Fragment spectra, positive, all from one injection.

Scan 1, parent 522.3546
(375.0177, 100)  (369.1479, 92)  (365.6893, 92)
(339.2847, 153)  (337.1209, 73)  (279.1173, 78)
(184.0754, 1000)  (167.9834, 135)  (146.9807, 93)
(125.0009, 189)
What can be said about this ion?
Ion formula C26H53NO7P+; adduct and structure open. Likely class: Glycerophospholipids. (p = 0.99). Observed at 6.6 min.
Fragment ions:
- 125.0009 C2H6O4P+

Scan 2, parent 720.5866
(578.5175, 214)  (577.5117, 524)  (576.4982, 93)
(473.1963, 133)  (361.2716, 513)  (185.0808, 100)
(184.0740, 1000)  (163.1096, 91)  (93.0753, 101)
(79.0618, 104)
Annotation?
[M+H]+ of PC O-32:0, C40H82NO7P (rule-based lipid annotation). Observed at 6.3 min.
Fragment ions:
- 361.2716 C23H37O3+

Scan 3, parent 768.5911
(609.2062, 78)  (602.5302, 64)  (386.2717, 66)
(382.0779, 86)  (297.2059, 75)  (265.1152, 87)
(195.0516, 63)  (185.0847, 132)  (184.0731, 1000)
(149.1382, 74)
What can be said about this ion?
Lipid: PC O-36:4 (C44H82NO7P, [M+H]+). Observed at 6.0 min.
Fragment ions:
- 297.2059 C17H29O4+

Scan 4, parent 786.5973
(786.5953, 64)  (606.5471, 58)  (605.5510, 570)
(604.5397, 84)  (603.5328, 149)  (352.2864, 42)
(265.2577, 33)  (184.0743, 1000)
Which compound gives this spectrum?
Fragments are those of a phosphatidylcholine. Mass fits PC 36:2, C44H84NO8P, as [M+H]+. Observed at 6.6 min.
Fragment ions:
- 352.2864 C21H38NO3+
- 603.5328 C39H71O4+
- 605.5510 C39H73O4+
- 606.5471 C38H72NO4+

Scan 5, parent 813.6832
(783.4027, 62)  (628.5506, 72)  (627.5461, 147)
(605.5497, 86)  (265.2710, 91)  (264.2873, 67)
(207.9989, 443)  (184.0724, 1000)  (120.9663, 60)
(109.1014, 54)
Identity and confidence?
[M+H]+ of SM 42:2;O2, C47H93N2O6P (rule-based lipid annotation). Observed at 5.8 min.
Fragment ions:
- 109.1014 C8H13+
- 207.9989 C5H7NO6P+
- 627.5461 C38H76O4P+

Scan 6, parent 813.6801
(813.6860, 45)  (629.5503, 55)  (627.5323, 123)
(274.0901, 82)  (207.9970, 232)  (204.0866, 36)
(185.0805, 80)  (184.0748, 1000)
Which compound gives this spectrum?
Level 3: SM 42:2;O2 | C47H93N2O6P | [M+H]+. Observed at 6.3 min.

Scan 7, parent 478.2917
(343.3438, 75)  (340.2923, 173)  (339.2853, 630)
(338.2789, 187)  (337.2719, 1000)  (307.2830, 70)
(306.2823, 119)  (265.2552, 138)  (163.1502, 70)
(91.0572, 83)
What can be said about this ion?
Level 3: LPE 18:2 | C23H44NO7P | [M+H]+. Double-bond position and branching are not determined. Observed at 6.2 min.
Fragment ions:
- 337.2719 C21H37O3+
- 338.2789 C17H41NO3P+
- 339.2853 C21H39O3+

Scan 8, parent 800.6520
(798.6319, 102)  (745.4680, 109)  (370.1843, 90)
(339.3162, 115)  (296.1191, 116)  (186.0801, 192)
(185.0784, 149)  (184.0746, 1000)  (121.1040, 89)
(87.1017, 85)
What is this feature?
Lipid: PC O-38:2 (C46H90NO7P, [M+H]+). Observed at 6.7 min.

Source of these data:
Source: Homo sapiens
Acquired on: maXis
Run details: blank or medium control
This injection: material: sputum; extract: ethyl acetate and methanol; clinical group: cystic fibrosis; method: Bruker maXis Impact II, C18 reversed-phase LC-MS/MS
Study: Longitudinal CF Sputum Samples
